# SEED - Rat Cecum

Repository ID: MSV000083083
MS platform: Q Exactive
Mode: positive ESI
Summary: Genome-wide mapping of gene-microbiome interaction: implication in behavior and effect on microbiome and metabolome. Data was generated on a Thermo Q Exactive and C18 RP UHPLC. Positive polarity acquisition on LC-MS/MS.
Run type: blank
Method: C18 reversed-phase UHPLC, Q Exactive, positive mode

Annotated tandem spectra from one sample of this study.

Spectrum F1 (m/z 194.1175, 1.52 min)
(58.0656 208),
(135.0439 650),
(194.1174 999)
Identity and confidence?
Likely formula C11H15NO2 ([M+H]+, ion C11H16NO2+).
Possible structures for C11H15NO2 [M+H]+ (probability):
  1,3-Benzodioxolylbutanamine, CCC(N)Cc1ccc2c(c1)OCO2 20%
  3-[[ethyl(methyl)amino]methyl]benzoic acid, CCN(C)Cc1cccc(C(=O)O)c1 5%
  something else 75%
Peak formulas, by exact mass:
  m/z 194.1174 precursor
  m/z 135.0439 C8H7O2+ (C3H9N lost)
  m/z 58.0656 C3H8N+

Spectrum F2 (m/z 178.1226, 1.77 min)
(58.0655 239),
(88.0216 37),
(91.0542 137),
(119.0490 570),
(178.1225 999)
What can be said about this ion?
The ion is C11H16NO+. Class: Benzene and substituted derivatives.
Possible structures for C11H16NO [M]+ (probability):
  (3-formylphenyl)methyl-trimethylazanium, C[N+](C)(C)Cc1cccc(C=O)c1 18%
  (2-formylphenyl)methyl-trimethylazanium, C[N+](C)(C)Cc1ccccc1C=O 18%
  trimethyl(phenacyl)azanium, C[N+](C)(C)CC(=O)c1ccccc1 16%
  (4-formylphenyl)methyl-trimethylazanium, C[N+](C)(C)Cc1ccc(C=O)cc1 4%
  something else 44%
Peak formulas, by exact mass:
  m/z 178.1225 precursor
  m/z 119.0490 C8H7O+ (C3H9N lost)
  m/z 91.0542 C7H7+ (C4H9NO lost)
  m/z 58.0655 C3H8N+

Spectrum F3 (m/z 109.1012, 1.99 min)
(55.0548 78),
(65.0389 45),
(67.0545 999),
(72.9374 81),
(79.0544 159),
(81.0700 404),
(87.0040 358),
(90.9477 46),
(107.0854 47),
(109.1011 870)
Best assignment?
The ion is C8H13+.
Peak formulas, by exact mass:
  m/z 109.1011 precursor
  m/z 81.0700 C6H9+ (C2H4 lost)
  m/z 79.0544 C6H7+ (C2H6 lost)
  m/z 67.0545 C5H7+ (C3H6 lost)
  m/z 65.0389 C5H5+ (C3H8 lost)
  m/z 55.0548 C4H7+ (C4H6 lost)

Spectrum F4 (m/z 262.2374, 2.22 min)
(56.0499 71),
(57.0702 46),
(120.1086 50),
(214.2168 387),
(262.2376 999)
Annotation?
The ion is C14H32NO3+.
Possible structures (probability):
  8-hydroxytetradecanoic acid, CCCCCCC(O)CCCCCCC(=O)O as [M+NH4]+ 26%
  N,N-bis(2-hydroxyethyl)decan-1-amine oxide, CCCCCCCCCC[N+]([O-])(CCO)CCO as [M+H]+ 9%
  CCCCCCCCC(O)CCCCC(=O)O as [M+NH4]+ 8%
  9-hydroxymyristic acid, CCCCCC(O)CCCCCCCC(=O)O as [M+NH4]+ 7%
  7-Hydroxytetradecanoic Acid, CCCCCCCC(O)CCCCCC(=O)O as [M+NH4]+ 6%
  something else 44%
Peak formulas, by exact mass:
  m/z 262.2376 precursor
  m/z 214.2168 C13H28NO+ (CH4O2 lost)
  m/z 57.0702 C4H9+
  m/z 56.0499 C3H6N+

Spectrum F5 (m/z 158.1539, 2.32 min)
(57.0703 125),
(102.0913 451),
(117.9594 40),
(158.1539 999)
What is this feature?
Likely formula C9H19NO ([M+H]+, ion C9H20NO+).
Peak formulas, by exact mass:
  m/z 158.1539 precursor
  m/z 102.0913 C5H12NO+ (C4H8 lost)
  m/z 57.0703 C4H9+

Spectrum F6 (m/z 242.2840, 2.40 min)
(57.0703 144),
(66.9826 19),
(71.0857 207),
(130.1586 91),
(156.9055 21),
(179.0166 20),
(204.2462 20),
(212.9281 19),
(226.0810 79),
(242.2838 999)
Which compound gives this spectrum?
The ion is C16H36N+. Class: Organonitrogen compounds.
Peak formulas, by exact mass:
  m/z 242.2838 precursor
  m/z 130.1586 C8H20N+
  m/z 71.0857 C5H11+
  m/z 57.0703 C4H9+

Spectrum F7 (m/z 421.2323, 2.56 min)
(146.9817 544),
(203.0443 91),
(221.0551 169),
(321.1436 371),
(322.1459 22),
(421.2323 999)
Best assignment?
Likely formula C18H39O7P ([M+Na]+, ion C18H39NaO7P+). Class: Organic phosphoric acids and derivatives.
Peak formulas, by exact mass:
  m/z 421.2323 precursor
  m/z 321.1436 C12H27NaO6P+
  m/z 221.0551 C6H15NaO5P+
  m/z 203.0443 C6H13NaO4P+
  m/z 146.9817 C2H5NaO4P+

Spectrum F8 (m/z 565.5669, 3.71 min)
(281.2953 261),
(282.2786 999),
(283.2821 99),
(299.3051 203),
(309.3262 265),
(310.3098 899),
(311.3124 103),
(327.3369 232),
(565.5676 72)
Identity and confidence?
Likely formula C36H72N2O2 ([M+H]+, ion C36H73N2O2+). Class: Fatty Acyls.
Possible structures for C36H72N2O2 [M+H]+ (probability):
  N-[2-(hexadecanoylamino)ethyl]octadecanamide, CCCCCCCCCCCCCCCCCC(=O)NCCNC(=O)CCCCCCCCCCCCCCC 56%
  something else 44%
Peak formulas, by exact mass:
  m/z 565.5676 precursor
  m/z 327.3369 C20H43N2O+
  m/z 310.3098 C20H40NO+
  m/z 309.3262 C20H41N2+
  m/z 299.3051 C18H39N2O+
  m/z 282.2786 C18H36NO+
  m/z 281.2953 C18H37N2+

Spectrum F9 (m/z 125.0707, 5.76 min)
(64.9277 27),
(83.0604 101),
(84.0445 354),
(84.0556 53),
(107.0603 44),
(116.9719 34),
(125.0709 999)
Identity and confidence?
The ion is C6H9N2O+.
Peak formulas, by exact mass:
  m/z 125.0709 precursor
  m/z 107.0603 C6H7N2+ (H2O lost)
  m/z 84.0445 C4H6NO+ (C2H3N lost)
  m/z 83.0604 C4H7N2+ (C2H2O lost)

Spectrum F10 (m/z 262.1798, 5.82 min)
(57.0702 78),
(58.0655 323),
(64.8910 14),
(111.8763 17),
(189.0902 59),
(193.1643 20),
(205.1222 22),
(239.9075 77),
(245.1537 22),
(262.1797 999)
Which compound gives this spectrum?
The ion is C16H24NO2+.
Peak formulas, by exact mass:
  m/z 262.1797 precursor
  m/z 245.1537 C16H21O2+ (NH3 lost)
  m/z 205.1222 C13H17O2+ (C3H7N lost)
  m/z 189.0902 C12H13O2+ (C4H11N lost)
  m/z 58.0655 C3H8N+
  m/z 57.0702 C4H9+

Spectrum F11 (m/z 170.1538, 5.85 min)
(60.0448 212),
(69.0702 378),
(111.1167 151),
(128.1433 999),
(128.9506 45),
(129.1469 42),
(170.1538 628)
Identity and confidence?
The ion is C10H20NO+.
Peak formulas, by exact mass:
  m/z 170.1538 precursor
  m/z 128.1433 C8H18N+ (C2H2O lost)
  m/z 111.1167 C8H15+ (C2H5NO lost)
  m/z 69.0702 C5H9+
  m/z 60.0448 C2H6NO+

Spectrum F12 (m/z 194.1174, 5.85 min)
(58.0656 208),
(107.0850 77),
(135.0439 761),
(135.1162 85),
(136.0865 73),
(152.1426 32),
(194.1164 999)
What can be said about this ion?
The ion is C11H16NO2+.
Possible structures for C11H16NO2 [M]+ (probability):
  (4-carboxyphenyl)methyl-trimethylazanium, C[N+](C)(C)Cc1ccc(C(=O)O)cc1 30%
  something else 70%
Peak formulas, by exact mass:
  m/z 194.1164 precursor
  m/z 135.1162 C10H15+ (CHNO2 lost)
  m/z 135.0439 C8H7O2+ (C3H9N lost)
  m/z 107.0850 C8H11+ (C3H5NO2 lost)
  m/z 58.0656 C3H8N+

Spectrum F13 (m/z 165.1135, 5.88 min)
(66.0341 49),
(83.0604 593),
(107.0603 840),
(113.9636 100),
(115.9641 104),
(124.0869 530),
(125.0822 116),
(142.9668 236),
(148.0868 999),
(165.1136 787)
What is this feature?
The ion is C8H13N4+.
Peak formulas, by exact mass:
  m/z 165.1136 precursor
  m/z 148.0868 C8H10N3+ (NH3 lost)
  m/z 125.0822 C5H9N4+ (C3H4 lost)
  m/z 124.0869 C6H10N3+ (C2H3N lost)
  m/z 107.0603 C6H7N2+ (C2H6N2 lost)
  m/z 83.0604 C4H7N2+ (C4H6N2 lost)
  m/z 66.0341 C4H4N+ (C4H9N3 lost)

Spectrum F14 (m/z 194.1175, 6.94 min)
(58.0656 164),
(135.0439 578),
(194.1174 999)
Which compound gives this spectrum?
Likely formula C11H15NO2 ([M+H]+, ion C11H16NO2+).
Possible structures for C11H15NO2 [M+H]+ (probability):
  1,3-Benzodioxolylbutanamine, CCC(N)Cc1ccc2c(c1)OCO2 24%
  3-[[ethyl(methyl)amino]methyl]benzoic acid, CCN(C)Cc1cccc(C(=O)O)c1 4%
  something else 72%
Peak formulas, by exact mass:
  m/z 194.1174 precursor
  m/z 135.0439 C8H7O2+ (C3H9N lost)
  m/z 58.0656 C3H8N+

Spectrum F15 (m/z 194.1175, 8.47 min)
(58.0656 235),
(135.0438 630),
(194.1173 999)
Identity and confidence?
Likely formula C11H15NO2 ([M+H]+, ion C11H16NO2+).
Possible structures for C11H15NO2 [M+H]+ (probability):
  1,3-Benzodioxolylbutanamine, CCC(N)Cc1ccc2c(c1)OCO2 26%
  3-[[ethyl(methyl)amino]methyl]benzoic acid, CCN(C)Cc1cccc(C(=O)O)c1 5%
  something else 69%
Peak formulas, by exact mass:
  m/z 194.1173 precursor
  m/z 135.0438 C8H7O2+ (C3H9N lost)
  m/z 58.0656 C3H8N+

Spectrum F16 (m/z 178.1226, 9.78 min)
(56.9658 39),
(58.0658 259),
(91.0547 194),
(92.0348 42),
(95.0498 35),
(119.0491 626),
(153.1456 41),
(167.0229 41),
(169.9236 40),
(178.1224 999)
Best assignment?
The ion is C11H16NO+.
Possible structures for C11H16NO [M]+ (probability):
  (3-formylphenyl)methyl-trimethylazanium, C[N+](C)(C)Cc1cccc(C=O)c1 17%
  (2-formylphenyl)methyl-trimethylazanium, C[N+](C)(C)Cc1ccccc1C=O 17%
  trimethyl(phenacyl)azanium, C[N+](C)(C)CC(=O)c1ccccc1 16%
  (4-formylphenyl)methyl-trimethylazanium, C[N+](C)(C)Cc1ccc(C=O)cc1 4%
  something else 46%
Peak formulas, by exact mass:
  m/z 178.1224 precursor
  m/z 119.0491 C8H7O+ (C3H9N lost)
  m/z 95.0498 C6H7O+ (C5H9N lost)
  m/z 91.0547 C7H7+ (C4H9NO lost)
  m/z 58.0658 C3H8N+

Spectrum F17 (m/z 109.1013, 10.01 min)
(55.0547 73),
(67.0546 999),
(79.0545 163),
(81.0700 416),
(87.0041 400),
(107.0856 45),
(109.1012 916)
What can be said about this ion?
The ion is C8H13+.
Peak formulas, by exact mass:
  m/z 109.1012 precursor
  m/z 81.0700 C6H9+ (C2H4 lost)
  m/z 79.0545 C6H7+ (C2H6 lost)
  m/z 67.0546 C5H7+ (C3H6 lost)
  m/z 55.0547 C4H7+ (C4H6 lost)

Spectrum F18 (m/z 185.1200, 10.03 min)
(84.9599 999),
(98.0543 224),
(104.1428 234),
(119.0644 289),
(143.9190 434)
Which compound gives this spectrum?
Unassigned.

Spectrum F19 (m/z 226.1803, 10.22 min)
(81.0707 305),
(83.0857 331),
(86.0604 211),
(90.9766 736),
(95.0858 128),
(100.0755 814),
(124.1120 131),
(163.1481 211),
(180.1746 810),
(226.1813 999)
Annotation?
The ion is C13H24NO2+.
Peak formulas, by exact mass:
  m/z 226.1813 precursor
  m/z 180.1746 C12H22N+ (CH2O2 lost)
  m/z 163.1481 C12H19+ (CH5NO2 lost)
  m/z 124.1120 C8H14N+
  m/z 100.0755 C5H10NO+
  m/z 95.0858 C7H11+
  m/z 86.0604 C4H8NO+
  m/z 83.0857 C6H11+
  m/z 81.0707 C6H9+

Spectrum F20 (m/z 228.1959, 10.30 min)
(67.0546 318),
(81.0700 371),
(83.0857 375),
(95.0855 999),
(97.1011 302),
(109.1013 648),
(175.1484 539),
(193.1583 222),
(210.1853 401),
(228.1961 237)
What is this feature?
The ion is C13H26NO2+.
Peak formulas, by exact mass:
  m/z 228.1961 precursor
  m/z 210.1853 C13H24NO+ (H2O lost)
  m/z 193.1583 C13H21O+ (H2O + NH3 lost)
  m/z 175.1484 C13H19+ (2 H2O + NH3 lost)
  m/z 109.1013 C8H13+
  m/z 97.1011 C7H13+
  m/z 95.0855 C7H11+
  m/z 83.0857 C6H11+
  m/z 81.0700 C6H9+
  m/z 67.0546 C5H7+
